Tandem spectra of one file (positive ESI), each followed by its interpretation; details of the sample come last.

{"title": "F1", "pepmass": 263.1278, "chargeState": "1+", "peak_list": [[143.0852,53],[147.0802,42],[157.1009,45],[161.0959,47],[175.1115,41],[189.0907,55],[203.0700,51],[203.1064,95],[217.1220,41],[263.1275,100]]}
Composition C15H19O4+; not identified further. RT = 7.2 min.
Peak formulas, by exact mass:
  263.1275 = C15H19O4+ (precursor)
  217.1220 = C14H17O2+ (loss of CH2O2)
  203.1064 = C13H15O2+ (loss of C2H4O2)
  203.0700 = C12H11O3+ (loss of C3H8O)
  189.0907 = C12H13O2+ (loss of C3H6O2)
  175.1115 = C12H15O+ (loss of C3H4O3)
  161.0959 = C11H13O+
  157.1009 = C12H13+
  147.0802 = C10H11O+
  143.0852 = C11H11+

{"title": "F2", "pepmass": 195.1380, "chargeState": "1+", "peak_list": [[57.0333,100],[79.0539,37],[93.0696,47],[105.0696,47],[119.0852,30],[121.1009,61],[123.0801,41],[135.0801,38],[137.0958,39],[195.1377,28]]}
Composition C12H19O2+; not identified further. RT = 7.2 min.
Peak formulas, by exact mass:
  195.1377 = C12H19O2+ (precursor)
  137.0958 = C9H13O+ (loss of C3H6O)
  135.0801 = C9H11O+ (loss of C3H8O)
  123.0801 = C8H11O+ (loss of C4H8O)
  121.1009 = C9H13+ (loss of C3H6O2)
  119.0852 = C9H11+ (loss of C3H8O2)
  105.0696 = C8H9+ (loss of C4H10O2)
  93.0696 = C7H9+
  79.0539 = C6H7+
  57.0333 = C3H5O+

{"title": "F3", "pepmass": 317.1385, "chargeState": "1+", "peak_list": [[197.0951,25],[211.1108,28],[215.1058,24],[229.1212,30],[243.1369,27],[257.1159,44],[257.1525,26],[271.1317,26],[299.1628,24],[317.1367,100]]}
Composition C18H21O5+; not identified further. RT = 7.3 min.
Peak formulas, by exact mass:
  317.1367 = C18H21O5+ (precursor)
  271.1317 = C17H19O3+ (loss of CH2O2)
  257.1159 = C16H17O3+ (loss of C2H4O2)
  243.1369 = C16H19O2+ (loss of C2H2O3)
  229.1212 = C15H17O2+ (loss of C3H4O3)
  215.1058 = C14H15O2+
  211.1108 = C15H15O+
  197.0951 = C14H13O+

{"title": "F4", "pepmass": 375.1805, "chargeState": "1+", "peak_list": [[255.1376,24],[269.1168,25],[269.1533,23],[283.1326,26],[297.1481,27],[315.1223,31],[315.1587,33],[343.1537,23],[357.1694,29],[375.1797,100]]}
Composition C21H27O6+; not identified further. RT = 7.3 min.
Peak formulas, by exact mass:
  375.1797 = C21H27O6+ (precursor)
  357.1694 = C21H25O5+ (loss of H2O)
  343.1537 = C20H23O5+ (loss of CH4O)
  315.1587 = C19H23O4+ (loss of C2H4O2)
  315.1223 = C18H19O5+ (loss of C3H8O)
  297.1481 = C19H21O3+ (loss of C2H6O3)
  283.1326 = C18H19O3+ (loss of C3H8O3)
  269.1533 = C18H21O2+
  269.1168 = C17H17O3+
  255.1376 = C17H19O2+

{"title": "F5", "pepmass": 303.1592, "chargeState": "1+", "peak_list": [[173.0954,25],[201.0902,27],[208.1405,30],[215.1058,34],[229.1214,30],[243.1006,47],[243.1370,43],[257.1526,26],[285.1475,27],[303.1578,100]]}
Composition C18H23O4+; not identified further. RT = 7.3 min.
Peak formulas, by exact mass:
  303.1578 = C18H23O4+ (precursor)
  285.1475 = C18H21O3+ (loss of H2O)
  257.1526 = C17H21O2+ (loss of CH2O2)
  243.1370 = C16H19O2+ (loss of C2H4O2)
  243.1006 = C15H15O3+ (loss of C3H8O)
  229.1214 = C15H17O2+ (loss of C3H6O2)
  215.1058 = C14H15O2+ (loss of C4H8O2)
  201.0902 = C13H13O2+
  173.0954 = C12H13O+

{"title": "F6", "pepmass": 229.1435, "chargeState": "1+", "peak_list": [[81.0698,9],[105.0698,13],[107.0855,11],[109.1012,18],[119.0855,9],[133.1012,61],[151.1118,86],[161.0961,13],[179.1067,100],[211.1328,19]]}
Ion C12H21O4+, likely [M+H]+ of C12H20O4; structure open. RT = 7.3 min.
Peak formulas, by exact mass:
  211.1328 = C12H19O3+ (loss of H2O)
  179.1067 = C11H15O2+ (loss of CH6O2)
  161.0961 = C11H13O+ (loss of CH8O3)
  151.1118 = C10H15O+ (loss of C2H6O3)
  133.1012 = C10H13+ (loss of C2H8O4)
  119.0855 = C9H11+
  109.1012 = C8H13+
  107.0855 = C8H11+
  105.0698 = C8H9+
  81.0698 = C6H9+

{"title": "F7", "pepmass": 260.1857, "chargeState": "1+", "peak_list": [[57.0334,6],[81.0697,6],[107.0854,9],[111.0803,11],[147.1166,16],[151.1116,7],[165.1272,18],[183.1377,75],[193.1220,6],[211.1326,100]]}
Composition C13H26NO4+; not identified further. RT = 7.3 min.
Peak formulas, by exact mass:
  211.1326 = C12H19O3+ (loss of CH7NO)
  193.1220 = C12H17O2+ (loss of CH9NO2)
  183.1377 = C11H19O2+ (loss of C2H7NO2)
  165.1272 = C11H17O+ (loss of C2H9NO3)
  151.1116 = C10H15O+
  147.1166 = C11H15+
  111.0803 = C7H11O+
  107.0854 = C8H11+
  81.0697 = C6H9+
  57.0334 = C3H5O+

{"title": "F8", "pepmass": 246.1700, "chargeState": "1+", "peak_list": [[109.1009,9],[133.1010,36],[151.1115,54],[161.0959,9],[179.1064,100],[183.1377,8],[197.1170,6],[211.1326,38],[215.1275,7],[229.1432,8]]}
Composition C12H24NO4+; not identified further. RT = 7.3 min.
Peak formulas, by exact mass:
  229.1432 = C12H21O4+ (loss of NH3)
  215.1275 = C11H19O4+ (loss of CH5N)
  211.1326 = C12H19O3+ (loss of H2O + NH3)
  197.1170 = C11H17O3+ (loss of CH7NO)
  183.1377 = C11H19O2+ (loss of CH5NO2)
  179.1064 = C11H15O2+ (loss of CH9NO2)
  161.0959 = C11H13O+ (loss of CH11NO3)
  151.1115 = C10H15O+ (loss of C2H9NO3)
  133.1010 = C10H13+
  109.1009 = C8H13+

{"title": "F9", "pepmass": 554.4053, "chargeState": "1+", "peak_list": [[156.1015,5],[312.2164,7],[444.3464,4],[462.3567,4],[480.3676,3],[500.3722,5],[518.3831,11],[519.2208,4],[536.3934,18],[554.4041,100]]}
Tentative composition C31H56NO7+. RT = 7.3 min.
Peak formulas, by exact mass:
  554.4041 = C31H56NO7+ (precursor)
  536.3934 = C31H54NO6+ (loss of H2O)
  518.3831 = C31H52NO5+ (loss of 2 H2O)
  500.3722 = C31H50NO4+ (loss of 3 H2O)
  480.3676 = C28H50NO5+ (loss of C3H6O2)
  462.3567 = C28H48NO4+ (loss of C3H8O3)
  444.3464 = C28H46NO3+
  312.2164 = C17H30NO4+
  156.1015 = C8H14NO2+

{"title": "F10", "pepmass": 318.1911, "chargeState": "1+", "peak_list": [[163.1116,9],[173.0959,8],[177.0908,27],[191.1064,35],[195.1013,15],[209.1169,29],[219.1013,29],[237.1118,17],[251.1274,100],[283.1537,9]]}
Ion C15H28NO6+, likely [M+NH4]+ of C15H24O6; structure open. RT = 7.3 min.
Peak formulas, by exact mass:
  283.1537 = C15H23O5+ (loss of H2O + NH3)
  251.1274 = C14H19O4+ (loss of CH9NO2)
  237.1118 = C13H17O4+ (loss of C2H11NO2)
  219.1013 = C13H15O3+ (loss of C2H13NO3)
  209.1169 = C12H17O3+
  191.1064 = C12H15O2+
  173.0959 = C12H13O+
  163.1116 = C11H15O+

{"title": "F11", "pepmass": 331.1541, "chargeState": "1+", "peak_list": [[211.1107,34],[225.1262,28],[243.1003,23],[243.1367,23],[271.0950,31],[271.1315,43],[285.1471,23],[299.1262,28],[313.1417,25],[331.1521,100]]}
Composition C19H23O5+; not identified further. RT = 7.4 min.
Peak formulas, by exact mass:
  331.1521 = C19H23O5+ (precursor)
  299.1262 = C18H19O4+ (loss of CH4O)
  285.1471 = C18H21O3+ (loss of CH2O2)
  271.1315 = C17H19O3+ (loss of C2H4O2)
  271.0950 = C16H15O4+ (loss of C3H8O)
  243.1367 = C16H19O2+ (loss of C3H4O3)
  243.1003 = C15H15O3+ (loss of C4H8O2)
  225.1262 = C16H17O+
  211.1107 = C15H15O+

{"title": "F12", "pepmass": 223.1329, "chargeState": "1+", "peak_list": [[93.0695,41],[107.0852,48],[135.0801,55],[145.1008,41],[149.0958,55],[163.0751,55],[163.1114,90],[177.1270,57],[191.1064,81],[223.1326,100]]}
Composition C13H19O3+; not identified further. Possibly formed in the source. RT = 7.4 min.
Peak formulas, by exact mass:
  223.1326 = C13H19O3+ (precursor)
  191.1064 = C12H15O2+ (loss of CH4O)
  177.1270 = C12H17O+ (loss of CH2O2)
  163.1114 = C11H15O+ (loss of C2H4O2)
  163.0751 = C10H11O2+ (loss of C3H8O)
  149.0958 = C10H13O+ (loss of C3H6O2)
  145.1008 = C11H13+ (loss of C2H6O3)
  135.0801 = C9H11O+ (loss of C4H8O2)
  107.0852 = C8H11+
  93.0695 = C7H9+

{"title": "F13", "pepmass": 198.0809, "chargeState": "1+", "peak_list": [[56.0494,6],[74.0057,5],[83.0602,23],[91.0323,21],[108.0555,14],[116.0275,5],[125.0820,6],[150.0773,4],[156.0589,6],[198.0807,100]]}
Composition C7H12N5S+; not identified further. Class: Triazines. RT = 7.4 min.
Peak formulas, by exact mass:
  198.0807 = C7H12N5S+ (precursor)
  156.0589 = C6H10N3S+ (loss of CH2N2)
  150.0773 = C6H8N5+ (loss of CH4S)
  125.0820 = C5H9N4+ (loss of C2H3NS)
  116.0275 = C3H6N3S+ (loss of C4H6N2)
  108.0555 = C5H6N3+ (loss of C2H6N2S)
  91.0323 = C2H7N2S+
  83.0602 = C4H7N2+
  74.0057 = C2H4NS+
  56.0494 = C3H6N+

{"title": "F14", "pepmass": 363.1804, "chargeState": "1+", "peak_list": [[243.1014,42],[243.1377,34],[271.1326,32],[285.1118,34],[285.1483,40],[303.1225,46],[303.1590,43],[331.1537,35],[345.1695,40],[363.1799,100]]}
Ion C20H27O6+, likely [M+H]+ of C20H26O6; structure open. RT = 7.4 min.
Peak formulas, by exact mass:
  363.1799 = C20H27O6+ (precursor)
  345.1695 = C20H25O5+ (loss of H2O)
  331.1537 = C19H23O5+ (loss of CH4O)
  303.1590 = C18H23O4+ (loss of C2H4O2)
  303.1225 = C17H19O5+ (loss of C3H8O)
  285.1483 = C18H21O3+ (loss of C2H6O3)
  285.1118 = C17H17O4+ (loss of C3H10O2)
  271.1326 = C17H19O3+ (loss of C3H8O3)
  243.1377 = C16H19O2+
  243.1014 = C15H15O3+

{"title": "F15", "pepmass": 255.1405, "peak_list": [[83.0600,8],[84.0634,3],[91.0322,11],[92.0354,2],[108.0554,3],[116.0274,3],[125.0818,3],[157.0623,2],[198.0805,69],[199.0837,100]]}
Unknown. RT = 7.4 min

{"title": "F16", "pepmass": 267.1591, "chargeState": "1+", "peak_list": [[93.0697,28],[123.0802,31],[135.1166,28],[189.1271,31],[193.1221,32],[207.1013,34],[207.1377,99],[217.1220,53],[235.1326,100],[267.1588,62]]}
Composition C15H23O4+; not identified further. RT = 7.4 min.
Peak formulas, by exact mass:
  267.1588 = C15H23O4+ (precursor)
  235.1326 = C14H19O3+ (loss of CH4O)
  217.1220 = C14H17O2+ (loss of CH6O2)
  207.1377 = C13H19O2+ (loss of C2H4O2)
  207.1013 = C12H15O3+ (loss of C3H8O)
  193.1221 = C12H17O2+ (loss of C3H6O2)
  189.1271 = C13H17O+ (loss of C2H6O3)
  135.1166 = C10H15+
  123.0802 = C8H11O+
  93.0697 = C7H9+

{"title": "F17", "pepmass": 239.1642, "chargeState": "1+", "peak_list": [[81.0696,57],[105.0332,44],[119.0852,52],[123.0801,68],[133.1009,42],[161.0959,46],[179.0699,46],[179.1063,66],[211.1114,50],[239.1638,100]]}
Composition C14H23O3+; not identified further. RT = 7.4 min.
Peak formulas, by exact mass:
  239.1638 = C14H23O3+ (precursor)
  179.1063 = C11H15O2+ (loss of C3H8O)
  161.0959 = C11H13O+ (loss of C3H10O2)
  133.1009 = C10H13+
  123.0801 = C8H11O+
  119.0852 = C9H11+
  105.0332 = C7H5O+
  81.0696 = C6H9+

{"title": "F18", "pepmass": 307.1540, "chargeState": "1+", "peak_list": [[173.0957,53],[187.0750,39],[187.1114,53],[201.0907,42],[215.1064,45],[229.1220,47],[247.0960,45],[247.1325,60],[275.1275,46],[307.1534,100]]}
Composition C17H23O5+; not identified further. RT = 7.4 min.
Peak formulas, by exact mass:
  307.1534 = C17H23O5+ (precursor)
  275.1275 = C16H19O4+ (loss of CH4O)
  247.1325 = C15H19O3+ (loss of C2H4O2)
  247.0960 = C14H15O4+ (loss of C3H8O)
  229.1220 = C15H17O2+ (loss of C2H6O3)
  215.1064 = C14H15O2+ (loss of C3H8O3)
  201.0907 = C13H13O2+
  187.1114 = C13H15O+
  187.0750 = C12H11O2+
  173.0957 = C12H13O+

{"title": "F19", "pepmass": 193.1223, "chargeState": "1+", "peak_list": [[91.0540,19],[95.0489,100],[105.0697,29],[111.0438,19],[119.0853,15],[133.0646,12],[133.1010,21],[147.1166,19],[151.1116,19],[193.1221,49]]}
Composition C12H17O2+; not identified further. RT = 7.5 min.
Peak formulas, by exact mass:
  193.1221 = C12H17O2+ (precursor)
  151.1116 = C10H15O+ (loss of C2H2O)
  147.1166 = C11H15+ (loss of CH2O2)
  133.1010 = C10H13+ (loss of C2H4O2)
  133.0646 = C9H9O+ (loss of C3H8O)
  119.0853 = C9H11+ (loss of C3H6O2)
  111.0438 = C6H7O2+ (loss of C6H10)
  105.0697 = C8H9+ (loss of C4H8O2)
  95.0489 = C6H7O+ (loss of C6H10O)
  91.0540 = C7H7+

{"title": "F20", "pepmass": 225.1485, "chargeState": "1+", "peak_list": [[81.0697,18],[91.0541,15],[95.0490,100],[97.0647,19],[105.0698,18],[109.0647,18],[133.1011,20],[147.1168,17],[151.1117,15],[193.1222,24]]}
Ion C13H21O3+, likely [M+H]+ of C13H20O3; structure open. RT = 7.5 min.
Peak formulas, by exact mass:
  193.1222 = C12H17O2+ (loss of CH4O)
  151.1117 = C10H15O+ (loss of C3H6O2)
  147.1168 = C11H15+ (loss of C2H6O3)
  133.1011 = C10H13+ (loss of C3H8O3)
  109.0647 = C7H9O+
  105.0698 = C8H9+
  97.0647 = C6H9O+
  95.0490 = C6H7O+
  91.0541 = C7H7+
  81.0697 = C6H9+

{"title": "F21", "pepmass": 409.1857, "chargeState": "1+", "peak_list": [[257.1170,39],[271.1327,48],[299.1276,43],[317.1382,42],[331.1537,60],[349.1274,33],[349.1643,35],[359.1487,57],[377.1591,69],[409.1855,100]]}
Ion C21H29O8+, likely [M+H]+ of C21H28O8; structure open. RT = 7.5 min.
Peak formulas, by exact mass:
  409.1855 = C21H29O8+ (precursor)
  377.1591 = C20H25O7+ (loss of CH4O)
  359.1487 = C20H23O6+ (loss of CH6O2)
  349.1643 = C19H25O6+ (loss of C2H4O2)
  349.1274 = C18H21O7+ (loss of C3H8O)
  331.1537 = C19H23O5+ (loss of C2H6O3)
  317.1382 = C18H21O5+ (loss of C3H8O3)
  299.1276 = C18H19O4+
  271.1327 = C17H19O3+
  257.1170 = C16H17O3+

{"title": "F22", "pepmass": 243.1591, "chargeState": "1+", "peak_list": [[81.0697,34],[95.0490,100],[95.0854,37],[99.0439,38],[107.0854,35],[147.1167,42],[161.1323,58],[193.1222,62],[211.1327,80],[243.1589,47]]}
Ion C13H23O4+, likely [M+H]+ of C13H22O4; structure open. RT = 7.5 min.
Peak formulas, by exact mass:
  243.1589 = C13H23O4+ (precursor)
  211.1327 = C12H19O3+ (loss of CH4O)
  193.1222 = C12H17O2+ (loss of CH6O2)
  161.1323 = C12H17+ (loss of CH6O4)
  147.1167 = C11H15+ (loss of C2H8O4)
  107.0854 = C8H11+
  99.0439 = C5H7O2+
  95.0854 = C7H11+
  95.0490 = C6H7O+
  81.0697 = C6H9+

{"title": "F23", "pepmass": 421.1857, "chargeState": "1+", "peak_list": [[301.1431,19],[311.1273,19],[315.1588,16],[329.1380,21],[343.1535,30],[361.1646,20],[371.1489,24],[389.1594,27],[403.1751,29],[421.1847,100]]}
Ion C22H29O8+, likely [M+H]+ of C22H28O8; structure open. RT = 7.5 min.
Peak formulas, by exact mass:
  421.1847 = C22H29O8+ (precursor)
  403.1751 = C22H27O7+ (loss of H2O)
  389.1594 = C21H25O7+ (loss of CH4O)
  371.1489 = C21H23O6+ (loss of CH6O2)
  361.1646 = C20H25O6+ (loss of C2H4O2)
  343.1535 = C20H23O5+ (loss of C2H6O3)
  329.1380 = C19H21O5+ (loss of C3H8O3)
  315.1588 = C19H23O4+
  311.1273 = C19H19O4+
  301.1431 = C18H21O4+

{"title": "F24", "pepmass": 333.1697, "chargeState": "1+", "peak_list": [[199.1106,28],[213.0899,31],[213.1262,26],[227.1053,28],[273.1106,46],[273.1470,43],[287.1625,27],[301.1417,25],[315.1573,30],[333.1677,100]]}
Composition C19H25O5+; not identified further. RT = 7.5 min.
Peak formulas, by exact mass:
  333.1677 = C19H25O5+ (precursor)
  287.1625 = C18H23O3+ (loss of CH2O2)
  273.1470 = C17H21O3+ (loss of C2H4O2)
  273.1106 = C16H17O4+ (loss of C3H8O)
  227.1053 = C15H15O2+
  213.1262 = C15H17O+
  213.0899 = C14H13O2+
  199.1106 = C14H15O+

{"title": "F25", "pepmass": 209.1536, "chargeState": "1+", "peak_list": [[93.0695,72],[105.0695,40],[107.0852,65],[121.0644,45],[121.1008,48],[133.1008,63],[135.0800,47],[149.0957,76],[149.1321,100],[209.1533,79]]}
Composition C13H21O2+; not identified further. RT = 7.5 min.
Peak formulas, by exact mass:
  209.1533 = C13H21O2+ (precursor)
  149.1321 = C11H17+ (loss of C2H4O2)
  149.0957 = C10H13O+ (loss of C3H8O)
  135.0800 = C9H11O+ (loss of C4H10O)
  133.1008 = C10H13+ (loss of C3H8O2)
  121.1008 = C9H13+ (loss of C4H8O2)
  121.0644 = C8H9O+ (loss of C5H12O)
  107.0852 = C8H11+
  105.0695 = C8H9+
  93.0695 = C7H9+

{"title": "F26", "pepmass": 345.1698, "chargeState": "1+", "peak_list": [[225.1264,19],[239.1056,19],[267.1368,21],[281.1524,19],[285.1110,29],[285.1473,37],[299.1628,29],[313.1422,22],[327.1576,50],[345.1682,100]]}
Composition C20H25O5+; not identified further. RT = 7.5 min.
Peak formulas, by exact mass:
  345.1682 = C20H25O5+ (precursor)
  327.1576 = C20H23O4+ (loss of H2O)
  313.1422 = C19H21O4+ (loss of CH4O)
  299.1628 = C19H23O3+ (loss of CH2O2)
  285.1473 = C18H21O3+ (loss of C2H4O2)
  285.1110 = C17H17O4+ (loss of C3H8O)
  281.1524 = C19H21O2+ (loss of CH2O2 + H2O)
  267.1368 = C18H19O2+ (loss of C2H6O3)
  239.1056 = C16H15O2+
  225.1264 = C16H17O+

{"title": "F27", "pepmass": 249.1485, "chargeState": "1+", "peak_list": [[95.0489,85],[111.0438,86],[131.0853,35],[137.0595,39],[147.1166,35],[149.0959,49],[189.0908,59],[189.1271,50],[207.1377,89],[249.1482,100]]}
Composition C15H21O3+; not identified further. RT = 7.5 min.
Peak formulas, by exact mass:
  249.1482 = C15H21O3+ (precursor)
  207.1377 = C13H19O2+ (loss of C2H2O)
  189.1271 = C13H17O+ (loss of C2H4O2)
  189.0908 = C12H13O2+ (loss of C3H8O)
  149.0959 = C10H13O+
  147.1166 = C11H15+
  137.0595 = C8H9O2+
  131.0853 = C10H11+
  111.0438 = C6H7O2+
  95.0489 = C6H7O+

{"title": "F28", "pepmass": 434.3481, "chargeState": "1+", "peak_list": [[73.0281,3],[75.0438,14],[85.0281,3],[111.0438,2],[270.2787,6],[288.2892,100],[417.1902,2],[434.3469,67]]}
Composition C23H48NO6+; not identified further. RT = 7.5 min.
Peak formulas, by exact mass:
  434.3469 = C23H48NO6+ (precursor)
  288.2892 = C17H38NO2+
  270.2787 = C17H36NO+
  75.0438 = C3H7O2+

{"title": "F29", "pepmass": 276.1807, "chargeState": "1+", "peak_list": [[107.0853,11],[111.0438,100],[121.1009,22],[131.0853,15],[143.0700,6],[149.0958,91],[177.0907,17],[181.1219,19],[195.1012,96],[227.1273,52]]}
Composition C13H26NO5+; not identified further. RT = 7.5 min.
Peak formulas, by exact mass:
  227.1273 = C12H19O4+ (loss of CH7NO)
  195.1012 = C11H15O3+ (loss of C2H11NO2)
  181.1219 = C11H17O2+ (loss of C2H9NO3)
  177.0907 = C11H13O2+ (loss of C2H13NO3)
  149.0958 = C10H13O+
  143.0700 = C7H11O3+
  131.0853 = C10H11+
  121.1009 = C9H13+
  111.0438 = C6H7O2+
  107.0853 = C8H11+

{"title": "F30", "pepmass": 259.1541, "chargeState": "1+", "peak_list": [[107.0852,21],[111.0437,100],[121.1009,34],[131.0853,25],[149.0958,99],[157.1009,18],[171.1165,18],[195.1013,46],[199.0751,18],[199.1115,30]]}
Ion C13H23O5+, likely [M+H]+ of C13H22O5; structure open. RT = 7.5 min.
Peak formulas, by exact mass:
  195.1013 = C11H15O3+ (loss of C2H8O2)
  157.1009 = C12H13+
  149.0958 = C10H13O+
  131.0853 = C10H11+
  121.1009 = C9H13+
  111.0437 = C6H7O2+
  107.0852 = C8H11+
Candidates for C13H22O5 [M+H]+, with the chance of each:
  dimethyl 6-oxoundecanedioate, COC(=O)CCCCC(=O)CCCCC(=O)OC: 0.13
  not listed: 0.87

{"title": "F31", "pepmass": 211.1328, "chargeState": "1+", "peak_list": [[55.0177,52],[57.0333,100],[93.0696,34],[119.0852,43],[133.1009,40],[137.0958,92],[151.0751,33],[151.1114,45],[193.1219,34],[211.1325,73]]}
Composition C12H19O3+; not identified further. RT = 7.5 min.
Peak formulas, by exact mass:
  211.1325 = C12H19O3+ (precursor)
  193.1219 = C12H17O2+ (loss of H2O)
  151.1114 = C10H15O+ (loss of C2H4O2)
  151.0751 = C9H11O2+ (loss of C3H8O)
  137.0958 = C9H13O+ (loss of C3H6O2)
  133.1009 = C10H13+ (loss of C2H6O3)
  119.0852 = C9H11+ (loss of C3H8O3)
  93.0696 = C7H9+
  57.0333 = C3H5O+
  55.0177 = C3H3O+

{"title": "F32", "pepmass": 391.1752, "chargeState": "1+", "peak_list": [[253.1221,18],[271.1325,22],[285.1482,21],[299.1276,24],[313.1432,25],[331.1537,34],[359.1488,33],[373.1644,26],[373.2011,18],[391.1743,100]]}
Composition C21H27O7+; not identified further. RT = 7.6 min.
Peak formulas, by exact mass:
  391.1743 = C21H27O7+ (precursor)
  373.1644 = C21H25O6+ (loss of H2O)
  359.1488 = C20H23O6+ (loss of CH4O)
  331.1537 = C19H23O5+ (loss of C2H4O2)
  313.1432 = C19H21O4+ (loss of C2H6O3)
  299.1276 = C18H19O4+ (loss of C3H8O3)
  285.1482 = C18H21O3+
  271.1325 = C17H19O3+
  253.1221 = C17H17O2+

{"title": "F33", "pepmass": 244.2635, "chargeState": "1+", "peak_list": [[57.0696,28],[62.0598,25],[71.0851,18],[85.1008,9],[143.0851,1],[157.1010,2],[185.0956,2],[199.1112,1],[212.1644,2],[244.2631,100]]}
Ion C15H34NO+, likely [M+H]+ of C15H33NO; structure open. RT = 7.6 min.
Peak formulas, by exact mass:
  244.2631 = C15H34NO+ (precursor)
  85.1008 = C6H13+
  71.0851 = C5H11+
  62.0598 = C2H8NO+
  57.0696 = C4H9+

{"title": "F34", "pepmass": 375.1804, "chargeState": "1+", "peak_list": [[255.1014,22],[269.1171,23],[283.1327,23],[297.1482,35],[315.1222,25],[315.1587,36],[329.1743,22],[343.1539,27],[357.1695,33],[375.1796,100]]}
Composition C21H27O6+; not identified further. RT = 7.6 min.
Peak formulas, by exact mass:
  375.1796 = C21H27O6+ (precursor)
  357.1695 = C21H25O5+ (loss of H2O)
  343.1539 = C20H23O5+ (loss of CH4O)
  329.1743 = C20H25O4+ (loss of CH2O2)
  315.1587 = C19H23O4+ (loss of C2H4O2)
  315.1222 = C18H19O5+ (loss of C3H8O)
  297.1482 = C19H21O3+ (loss of C2H6O3)
  283.1327 = C18H19O3+ (loss of C3H8O3)
  269.1171 = C17H17O3+
  255.1014 = C16H15O3+

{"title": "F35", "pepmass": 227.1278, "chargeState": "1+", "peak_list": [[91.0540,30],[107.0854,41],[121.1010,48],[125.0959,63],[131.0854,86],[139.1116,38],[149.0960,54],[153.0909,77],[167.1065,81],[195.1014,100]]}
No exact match. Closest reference: Methyl jasmonate, CCC=CCC1C(=O)CCC1CC(=O)OC ([M+H]+ 225.1485), shifted by +1.9793 (+O -CH2). That gives C12H18O4 ([M+H]+). The link is tentative. RT = 7.7 min.
Peak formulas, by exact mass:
  195.1014 = C11H15O3+ (loss of CH4O)
  167.1065 = C10H15O2+ (loss of C2H4O2)
  153.0909 = C9H13O2+ (loss of C3H6O2)
  149.0960 = C10H13O+ (loss of C2H6O3)
  131.0854 = C10H11+ (loss of C2H8O4)
  125.0959 = C8H13O+
  121.1010 = C9H13+
  107.0854 = C8H11+
  91.0540 = C7H7+

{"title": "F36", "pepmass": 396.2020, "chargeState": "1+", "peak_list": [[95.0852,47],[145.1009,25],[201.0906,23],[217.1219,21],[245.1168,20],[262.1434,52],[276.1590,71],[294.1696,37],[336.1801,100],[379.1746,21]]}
Composition C20H30NO7+; not identified further. RT = 7.7 min.
Peak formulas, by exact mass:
  379.1746 = C20H27O7+ (loss of NH3)
  336.1801 = C18H26NO5+ (loss of C2H4O2)
  294.1696 = C16H24NO4+
  276.1590 = C16H22NO3+
  262.1434 = C15H20NO3+
  245.1168 = C15H17O3+
  217.1219 = C14H17O2+
  201.0906 = C13H13O2+
  145.1009 = C11H13+
  95.0852 = C7H11+

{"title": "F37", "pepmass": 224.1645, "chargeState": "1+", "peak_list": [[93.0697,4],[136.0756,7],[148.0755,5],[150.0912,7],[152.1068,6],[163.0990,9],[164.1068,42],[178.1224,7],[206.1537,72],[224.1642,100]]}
Ion C13H22NO2+, likely [M+H]+ of C13H21NO2; structure open. RT = 7.7 min.
Peak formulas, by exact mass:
  224.1642 = C13H22NO2+ (precursor)
  206.1537 = C13H20NO+ (loss of H2O)
  178.1224 = C11H16NO+ (loss of C2H6O)
  164.1068 = C10H14NO+ (loss of C3H8O)
  163.0990 = C10H13NO+•
  152.1068 = C9H14NO+ (loss of C4H8O)
  150.0912 = C9H12NO+ (loss of C4H10O)
  136.0756 = C8H10NO+ (loss of C5H12O)
  93.0697 = C7H9+

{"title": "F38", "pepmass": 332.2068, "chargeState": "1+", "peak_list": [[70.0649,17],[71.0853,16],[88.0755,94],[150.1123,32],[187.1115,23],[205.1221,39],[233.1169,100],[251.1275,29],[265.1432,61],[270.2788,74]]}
Composition C16H30NO6+; not identified further. RT = 7.7 min.
Peak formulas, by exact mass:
  265.1432 = C15H21O4+ (loss of CH9NO2)
  251.1275 = C14H19O4+ (loss of C2H11NO2)
  233.1169 = C14H17O3+ (loss of C2H13NO3)
  205.1221 = C13H17O2+
  187.1115 = C13H15O+
  150.1123 = C6H16NO3+
  71.0853 = C5H11+

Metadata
Mass spectrometer: Orbitrap Fusion Lumos
Material: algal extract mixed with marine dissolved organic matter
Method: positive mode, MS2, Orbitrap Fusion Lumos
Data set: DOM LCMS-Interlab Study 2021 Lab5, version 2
